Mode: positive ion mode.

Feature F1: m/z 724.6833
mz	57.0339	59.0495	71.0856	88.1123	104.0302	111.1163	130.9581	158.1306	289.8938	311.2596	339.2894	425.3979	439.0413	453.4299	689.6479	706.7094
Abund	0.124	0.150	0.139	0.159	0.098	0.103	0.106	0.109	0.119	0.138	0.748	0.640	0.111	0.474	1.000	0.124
ann	C3H5O+	C3H7O+	C5H11+	-	-	C8H15+	-	-	-	C19H35O3+	C21H39O3+	C27H53O3+	-	C29H57O3+	C45H85O4+ (loss of H2O + NH3)	-
Interpretation: The ion is C45H90NO5+.

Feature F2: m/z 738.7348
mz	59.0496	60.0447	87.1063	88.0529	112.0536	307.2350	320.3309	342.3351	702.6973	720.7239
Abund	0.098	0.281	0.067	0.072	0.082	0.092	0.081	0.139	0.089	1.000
ann	C3H7O+	C2H6NO+	-	-	-	-	C22H42N+	-	-	C47H94NO3+ (loss of H2O)
Interpretation: Ion C47H96NO4+, likely [M+H]+ of C47H95NO4; structure open. Class: Sphingolipids.

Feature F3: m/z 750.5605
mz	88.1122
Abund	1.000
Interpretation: Unknown.

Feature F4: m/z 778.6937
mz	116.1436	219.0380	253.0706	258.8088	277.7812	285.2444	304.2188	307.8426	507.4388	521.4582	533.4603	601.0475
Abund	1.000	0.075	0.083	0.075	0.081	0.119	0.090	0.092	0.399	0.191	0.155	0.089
ann	C7H18N+	-	-	-	-	C20H31N+•	-	-	-	C33H61O4+	-	-
Interpretation: Formula only (level 4): ion C48H92NO6+; adduct uncertain.

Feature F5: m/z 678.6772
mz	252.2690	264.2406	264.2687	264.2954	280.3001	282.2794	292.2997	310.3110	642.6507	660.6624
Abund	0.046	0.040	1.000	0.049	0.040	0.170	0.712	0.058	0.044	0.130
ann	C17H34N+	-	C18H34N+	-	C19H38N+	C18H36NO+	C20H38N+	C20H40NO+	-	-
Interpretation: Cer 44:1;O2, C44H87NO3, [M+H]+; ceramide by its class-specific fragments.

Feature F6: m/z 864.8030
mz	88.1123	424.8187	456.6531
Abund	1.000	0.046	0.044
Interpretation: The ion is C54H106NO6+.

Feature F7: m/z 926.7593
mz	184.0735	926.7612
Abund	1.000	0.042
ann	C5H15NO4P+	C54H105NO8P+ (precursor)
Interpretation: [M+H]+ of PC 46:2, C54H104NO8P.

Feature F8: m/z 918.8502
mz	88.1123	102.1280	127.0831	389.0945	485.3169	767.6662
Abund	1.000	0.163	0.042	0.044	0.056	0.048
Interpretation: The ion is C58H112NO6+.

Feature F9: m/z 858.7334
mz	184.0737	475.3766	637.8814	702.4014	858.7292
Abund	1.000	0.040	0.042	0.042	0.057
ann	C5H15NO4P+	-	-	-	C50H101NO7P+ (precursor)
Interpretation: [M+H]+ of PC O-42:1, C50H100NO7P (rule-based lipid annotation). Sum composition; the individual chains are not resolved.

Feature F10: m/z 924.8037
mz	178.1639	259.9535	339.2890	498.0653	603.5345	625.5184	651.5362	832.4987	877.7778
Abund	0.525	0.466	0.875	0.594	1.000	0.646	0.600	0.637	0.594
ann	-	-	C21H39O3+	-	C39H71O4+	C41H69O4+	C43H71O4+	-	-
Interpretation: triacylglycerol; TG 56:6; C59H102O6; [M+NH4]+.

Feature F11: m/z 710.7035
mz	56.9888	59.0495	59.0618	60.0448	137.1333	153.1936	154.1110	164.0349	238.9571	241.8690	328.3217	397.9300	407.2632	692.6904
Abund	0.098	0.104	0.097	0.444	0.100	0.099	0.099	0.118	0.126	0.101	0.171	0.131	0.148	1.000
ann	-	C3H7O+	-	C2H6NO+	C10H17+	-	-	-	-	-	C20H42NO2+	-	-	C45H90NO3+ (loss of H2O)
Interpretation: [M+H]+ of Cer 45:0;O3, C45H91NO4.

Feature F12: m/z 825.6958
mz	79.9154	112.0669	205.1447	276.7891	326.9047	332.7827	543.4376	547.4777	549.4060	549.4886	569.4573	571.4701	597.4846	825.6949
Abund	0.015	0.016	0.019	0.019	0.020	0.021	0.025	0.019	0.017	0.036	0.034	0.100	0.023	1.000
ann	-	-	C10H21O4+	-	-	-	C33H60NaO4+	-	-	C35H65O4+	-	C35H64NaO4+	C37H66NaO4+	C51H94NaO6+ (precursor)
Interpretation: Ion C51H94NaO6+, likely [M+Na]+ of C51H94O6; structure open.

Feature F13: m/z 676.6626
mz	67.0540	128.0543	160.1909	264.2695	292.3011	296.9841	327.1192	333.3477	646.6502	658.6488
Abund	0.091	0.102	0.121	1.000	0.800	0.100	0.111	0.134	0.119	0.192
ann	C5H7+	-	-	C18H34N+	C20H38N+	-	-	-	C43H84NO2+ (loss of CH2O)	C44H84NO2+ (loss of H2O)
Interpretation: Ion C44H86NO3+, likely [M+H]+ of C44H85NO3; structure open.

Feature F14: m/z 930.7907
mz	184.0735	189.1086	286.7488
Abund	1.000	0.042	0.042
ann	C5H15NO4P+	-	-
Interpretation: phosphatidylcholine; PC 46:0; C54H108NO8P; [M+H]+.

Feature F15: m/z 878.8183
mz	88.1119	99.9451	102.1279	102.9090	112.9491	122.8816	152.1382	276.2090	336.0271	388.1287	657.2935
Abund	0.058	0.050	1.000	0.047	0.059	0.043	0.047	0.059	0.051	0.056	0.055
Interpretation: The ion is C55H108NO6+.

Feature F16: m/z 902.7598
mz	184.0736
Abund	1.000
ann	C5H15NO4P+
Interpretation: phosphatidylcholine; PC 44:0; C52H104NO8P; [M+H]+. Only the total of carbons and double bonds is known.

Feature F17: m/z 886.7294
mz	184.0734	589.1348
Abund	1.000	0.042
ann	C5H15NO4P+	-
Interpretation: Lipid: PC 43:1 (C51H100NO8P, [M+H]+).

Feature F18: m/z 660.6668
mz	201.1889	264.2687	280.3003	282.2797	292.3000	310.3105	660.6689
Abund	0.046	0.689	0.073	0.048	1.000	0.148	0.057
ann	-	C18H34N+	C19H38N+	C18H36NO+	C20H38N+	C20H40NO+	C44H86NO2+ (precursor)
Interpretation: Lipid: Cer 44:1;O2 (C44H87NO3, [M+H-H2O]+).

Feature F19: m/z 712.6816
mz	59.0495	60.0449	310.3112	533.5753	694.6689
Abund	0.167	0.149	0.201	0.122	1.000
ann	C3H7O+	C2H6NO+	C20H40NO+	-	C44H88NO4+ (loss of H2O)
Interpretation: Ion C44H90NO5+, likely [M+H]+ of C44H89NO5; structure open. Class: Sphingolipids.

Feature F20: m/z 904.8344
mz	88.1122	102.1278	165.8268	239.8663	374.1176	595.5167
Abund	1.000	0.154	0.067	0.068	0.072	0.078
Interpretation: The ion is C57H110NO6+.

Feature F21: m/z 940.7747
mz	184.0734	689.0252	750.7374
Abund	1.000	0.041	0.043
ann	C5H15NO4P+	-	-
Interpretation: The ion is C55H107NO8P+.

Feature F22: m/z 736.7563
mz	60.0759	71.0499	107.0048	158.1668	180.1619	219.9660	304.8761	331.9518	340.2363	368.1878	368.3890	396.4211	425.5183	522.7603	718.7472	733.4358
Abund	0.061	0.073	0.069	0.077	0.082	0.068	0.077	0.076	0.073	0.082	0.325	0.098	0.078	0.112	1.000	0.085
ann	-	C4H7O+	-	-	-	-	-	-	-	-	C24H50NO+	C26H54NO+	-	-	C48H96NO2+ (loss of H2O)	-
Interpretation: Ion C48H98NO3+, likely [M+H]+ of C48H97NO3; structure open. Class: Sphingolipids.

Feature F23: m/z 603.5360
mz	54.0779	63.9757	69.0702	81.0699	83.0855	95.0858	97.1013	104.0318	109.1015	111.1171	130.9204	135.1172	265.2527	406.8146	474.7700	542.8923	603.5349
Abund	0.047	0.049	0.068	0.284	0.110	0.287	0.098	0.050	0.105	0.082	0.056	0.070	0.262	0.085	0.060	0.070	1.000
ann	-	-	C5H9+	C6H9+	C6H11+	C7H11+	C7H13+	-	C8H13+	C8H15+	-	C10H15+	C18H33O+	-	-	-	C39H71O4+ (precursor)
Interpretation: Best ion formula, uncertain: C39H71O4+.

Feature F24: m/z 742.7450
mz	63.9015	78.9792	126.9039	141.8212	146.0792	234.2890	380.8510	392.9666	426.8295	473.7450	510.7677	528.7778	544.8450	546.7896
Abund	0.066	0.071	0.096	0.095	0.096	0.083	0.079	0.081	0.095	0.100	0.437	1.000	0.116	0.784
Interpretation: Unassigned.

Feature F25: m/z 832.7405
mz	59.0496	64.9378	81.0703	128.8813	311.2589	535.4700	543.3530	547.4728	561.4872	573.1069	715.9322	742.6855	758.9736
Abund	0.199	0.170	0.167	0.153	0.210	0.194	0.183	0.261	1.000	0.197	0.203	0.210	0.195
ann	C3H7O+	-	C6H9+	-	C19H35O3+	-	-	C35H63O4+	C36H65O4+	-	-	C52H88NO+ (loss of H10O5)	-
Interpretation: The ion is C52H98NO6+. Class: Glycerolipids.

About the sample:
Organism: Homo sapiens
Mass spectrometer: Thermo Q Exactive Orbitrap
Sample: genotype: THEM6 knockout 1 (CRISPR); extract: butanol-methanol 1:1; material: prostate cancer cells; strain: 22Rv1; chromatography: Reversed phase; Acquity CSH C18 (100 x 2.1mm, 1.7um); condition: 22rv1_T6_KO1
Study: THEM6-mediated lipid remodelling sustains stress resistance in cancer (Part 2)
